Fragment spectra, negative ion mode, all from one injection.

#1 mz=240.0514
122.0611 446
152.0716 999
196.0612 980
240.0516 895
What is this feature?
C10H10NO6-; most likely C10H11NO6 as [M-H]-. No structure assigned.
Fragment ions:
- 240.0516 = C10H10NO6- precursor
- 196.0612 = C9H10NO4- loss of CO2
- 152.0716 = C8H10NO2- loss of C2O4
- 122.0611 = C7H8NO-

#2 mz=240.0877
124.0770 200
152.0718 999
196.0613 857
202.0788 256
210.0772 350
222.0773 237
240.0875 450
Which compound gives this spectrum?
C11H14NO5-; most likely C11H15NO5 as [M-H]-. No structure assigned.
Fragment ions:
- 240.0875 = C11H14NO5- precursor
- 222.0773 = C11H12NO4- loss of H2O
- 210.0772 = C10H12NO4- loss of CH2O
- 196.0613 = C9H10NO4- loss of C2H4O
- 152.0718 = C8H10NO2- loss of C3H4O3
- 124.0770 = C7H10NO-
Structure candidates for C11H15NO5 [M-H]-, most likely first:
- CC(O)C1C(=O)N2C(C(=O)O)=C(CO)C(C)C12, p=0.14
- none of these, p=0.86

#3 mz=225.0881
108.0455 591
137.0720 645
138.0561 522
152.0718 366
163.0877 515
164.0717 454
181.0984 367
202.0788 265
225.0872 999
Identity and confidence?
C10H13N2O4-; most likely C10H14N2O4 as [M-H]-. No structure assigned.
Fragment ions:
- 225.0872 = C10H13N2O4- precursor
- 181.0984 = C9H13N2O2- loss of CO2
- 164.0717 = C9H10NO2- loss of CH3NO2
- 163.0877 = C9H11N2O- loss of CH2O3
- 152.0718 = C8H10NO2- loss of C2H3NO2
- 138.0561 = C7H8NO2- loss of C3H5NO2
- 137.0720 = C7H9N2O- loss of C3H4O3
- 108.0455 = C6H6NO-
Structure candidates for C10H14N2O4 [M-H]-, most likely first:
- Porphobilinogen, NCc1[nH]cc(CCC(=O)O)c1CC(=O)O, p=0.13
- CC(O)C1C(=O)N2C(C(=O)O)=C(CN)CC12 (in silico), p=0.03
- none of these, p=0.84

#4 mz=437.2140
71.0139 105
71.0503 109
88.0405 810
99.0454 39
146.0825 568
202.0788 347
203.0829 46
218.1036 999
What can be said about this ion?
Ion formula C18H33N2O10-; adduct and structure open. Class: Organooxygen compounds.
Fragment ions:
- 218.1036 = C9H16NO5-
- 146.0825 = C6H12NO3-
- 88.0405 = C3H6NO2-
- 71.0503 = C4H7O-
- 71.0139 = C3H3O2-

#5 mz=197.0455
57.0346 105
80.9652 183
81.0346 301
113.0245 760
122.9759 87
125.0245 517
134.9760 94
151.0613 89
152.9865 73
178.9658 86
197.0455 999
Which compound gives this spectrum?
Ion formula C9H9O5-; adduct and structure open.
Fragment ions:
- 197.0455 = C9H9O5- precursor
- 125.0245 = C6H5O3- loss of C3H4O2
- 113.0245 = C5H5O3- loss of C4H4O2
- 81.0346 = C5H5O-
- 57.0346 = C3H5O-

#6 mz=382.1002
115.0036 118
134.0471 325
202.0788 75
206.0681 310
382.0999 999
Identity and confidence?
S-N6-succinyladenosine, O=C(O)CC(Nc1ncnc2c1ncn2C1OC(CO)C(O)C1O)C(=O)O; C14H17N5O8, [M-H]-. No standard was run. Class: Purine nucleosides.
Fragment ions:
- 382.0999 = C14H16N5O8- precursor
- 206.0681 = C8H8N5O2-
- 134.0471 = C5H4N5- deprotonated adenine
- 115.0036 = C4H3O4- from *C(CC(=O)O)C(=O)O
Structure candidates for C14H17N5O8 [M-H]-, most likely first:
- S-N6-succinyladenosine, O=C(O)CC(Nc1ncnc2c1ncn2C1OC(CO)C(O)C1O)C(=O)O, p=0.90
- none of these, p=0.10

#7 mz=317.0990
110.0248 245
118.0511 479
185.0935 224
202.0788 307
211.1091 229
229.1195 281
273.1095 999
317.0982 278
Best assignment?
C12H17N2O8-; most likely C12H18N2O8 as [M-H]-. No structure assigned. Class: Carboxylic acids and derivatives.
Fragment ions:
- 317.0982 = C12H17N2O8- precursor
- 273.1095 = C11H17N2O6- loss of CO2
- 229.1195 = C10H17N2O4- loss of C2O4
- 211.1091 = C10H15N2O3-
- 185.0935 = C8H13N2O3-
- 118.0511 = C4H8NO3-
- 110.0248 = C5H4NO2-
Structure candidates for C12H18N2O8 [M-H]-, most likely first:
- CC(O)C(NC(=O)C=CC(=O)NC(C(=O)O)C(C)O)C(=O)O, p=0.19
- none of these, p=0.81

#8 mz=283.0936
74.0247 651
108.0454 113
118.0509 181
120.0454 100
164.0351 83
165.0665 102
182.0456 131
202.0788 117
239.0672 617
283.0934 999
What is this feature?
C12H15N2O6-; most likely C12H16N2O6 as [M-H]-. No structure assigned. Class: Carboxylic acids and derivatives.
Fragment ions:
- 283.0934 = C12H15N2O6- precursor
- 239.0672 = C10H11N2O5- loss of C2H4O
- 182.0456 = C8H8NO4-
- 165.0665 = C8H9N2O2-
- 164.0351 = C8H6NO3-
- 120.0454 = C7H6NO-
- 118.0509 = C4H8NO3-
- 108.0454 = C6H6NO-
- 74.0247 = C2H4NO2-

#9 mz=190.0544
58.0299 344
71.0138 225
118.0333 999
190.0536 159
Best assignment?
Ion formula C7H12NO3S-; adduct and structure open.
Fragment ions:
- 190.0536 = C7H12NO3S- precursor
- 118.0333 = C4H8NOS- loss of C3H4O2
- 71.0138 = C3H3O2-
- 58.0299 = C2H4NO-

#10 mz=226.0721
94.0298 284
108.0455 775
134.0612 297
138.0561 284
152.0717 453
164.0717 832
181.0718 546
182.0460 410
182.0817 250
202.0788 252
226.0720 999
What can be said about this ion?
C10H12NO5-; most likely C10H13NO5 as [M-H]-. No structure assigned.
Fragment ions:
- 226.0720 = C10H12NO5- precursor
- 182.0817 = C9H12NO3- loss of CO2
- 182.0460 = C8H8NO4- loss of C2H4O
- 164.0717 = C9H10NO2- loss of CH2O3
- 152.0717 = C8H10NO2- loss of C2H2O3
- 138.0561 = C7H8NO2- loss of C3H4O3
- 134.0612 = C8H8NO- loss of C2H4O4
- 108.0455 = C6H6NO-
- 94.0298 = C5H4NO-

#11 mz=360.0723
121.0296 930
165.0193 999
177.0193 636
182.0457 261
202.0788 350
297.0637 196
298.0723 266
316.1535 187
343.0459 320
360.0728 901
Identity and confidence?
C17H14NO8-; most likely C17H15NO8 as [M-H]-. No structure assigned.
Fragment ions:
- 360.0728 = C17H14NO8- precursor
- 343.0459 = C17H11O8- loss of NH3
- 298.0723 = C16H12NO5- loss of CH2O3
- 297.0637 = C16H11NO5-•
- 182.0457 = C8H8NO4-
- 177.0193 = C9H5O4-
- 165.0193 = C8H5O4-
- 121.0296 = C7H5O2-

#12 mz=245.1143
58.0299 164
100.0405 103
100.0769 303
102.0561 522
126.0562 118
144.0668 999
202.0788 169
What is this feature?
Ion formula C10H17N2O5-; adduct and structure open. Class: Carboxylic acids and derivatives.
Fragment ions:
- 144.0668 = C6H10NO3-
- 126.0562 = C6H8NO2-
- 102.0561 = C4H8NO2-
- 100.0769 = C5H10NO-
- 100.0405 = C4H6NO2-
- 58.0299 = C2H4NO-

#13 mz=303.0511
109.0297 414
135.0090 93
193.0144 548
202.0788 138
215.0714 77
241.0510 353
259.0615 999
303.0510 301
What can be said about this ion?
Ion formula C15H11O7-; adduct and structure open. Class: Benzene and substituted derivatives.
Fragment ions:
- 303.0510 = C15H11O7- precursor
- 259.0615 = C14H11O5- loss of CO2
- 241.0510 = C14H9O4- loss of CH2O3
- 215.0714 = C13H11O3- loss of C2O4
- 193.0144 = C9H5O5-
- 109.0297 = C6H5O2-

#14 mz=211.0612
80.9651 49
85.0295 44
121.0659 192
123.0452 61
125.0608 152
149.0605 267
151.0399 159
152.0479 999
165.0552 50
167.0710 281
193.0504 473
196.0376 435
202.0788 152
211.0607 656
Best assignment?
Ion formula C10H11O5-; adduct and structure open.
Fragment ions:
- 211.0607 = C10H11O5- precursor
- 196.0376 = C9H8O5-•
- 193.0504 = C10H9O4- loss of H2O
- 167.0710 = C9H11O3- loss of CO2
- 165.0552 = C9H9O3- loss of CH2O2
- 152.0479 = C8H8O3-•
- 151.0399 = C8H7O3- loss of C2H4O2
- 149.0605 = C9H9O2- loss of CH2O3
- 125.0608 = C7H9O2- loss of C3H2O3
- 123.0452 = C7H7O2- loss of C3H4O3
- 121.0659 = C8H9O- loss of C2H2O4
- 85.0295 = C4H5O2-

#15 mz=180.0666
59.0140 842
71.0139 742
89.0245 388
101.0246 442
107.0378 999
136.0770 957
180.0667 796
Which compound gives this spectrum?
Ion formula C9H10NO3-; adduct and structure open.
Fragment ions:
- 180.0667 = C9H10NO3- precursor
- 136.0770 = C8H10NO- loss of CO2
- 107.0378 = C6H5NO-•
- 101.0246 = C4H5O3- loss of C5H5N
- 89.0245 = C3H5O3- loss of C6H5N
- 71.0139 = C3H3O2-
- 59.0140 = C2H3O2-

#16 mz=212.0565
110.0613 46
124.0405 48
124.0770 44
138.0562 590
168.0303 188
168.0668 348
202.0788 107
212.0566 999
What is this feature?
C9H10NO5-; most likely C9H11NO5 as [M-H]-. No structure assigned.
Fragment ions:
- 212.0566 = C9H10NO5- precursor
- 168.0668 = C8H10NO3- loss of CO2
- 168.0303 = C7H6NO4- loss of C2H4O
- 138.0562 = C7H8NO2- loss of C2H2O3
- 124.0770 = C7H10NO- loss of C2O4
- 124.0405 = C6H6NO2- loss of C3H4O3
- 110.0613 = C6H8NO-

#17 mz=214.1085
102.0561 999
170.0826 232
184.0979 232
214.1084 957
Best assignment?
C10H16NO4-; most likely C10H17NO4 as [M-H]-. No structure assigned. Class: Carboxylic acids and derivatives.
Fragment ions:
- 214.1084 = C10H16NO4- precursor
- 184.0979 = C9H14NO3- loss of CH2O
- 170.0826 = C8H12NO3- loss of C2H4O
- 102.0561 = C4H8NO2-

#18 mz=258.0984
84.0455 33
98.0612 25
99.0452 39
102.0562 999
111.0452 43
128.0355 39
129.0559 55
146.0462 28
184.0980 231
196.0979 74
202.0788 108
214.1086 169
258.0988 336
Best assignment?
Ion formula C11H16NO6-; adduct and structure open. Class: Carboxylic acids and derivatives.
Fragment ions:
- 258.0988 = C11H16NO6- precursor
- 214.1086 = C10H16NO4- loss of CO2
- 196.0979 = C10H14NO3- loss of CH2O3
- 184.0980 = C9H14NO3- loss of C2H2O3
- 129.0559 = C6H9O3-
- 111.0452 = C6H7O2-
- 102.0562 = C4H8NO2-
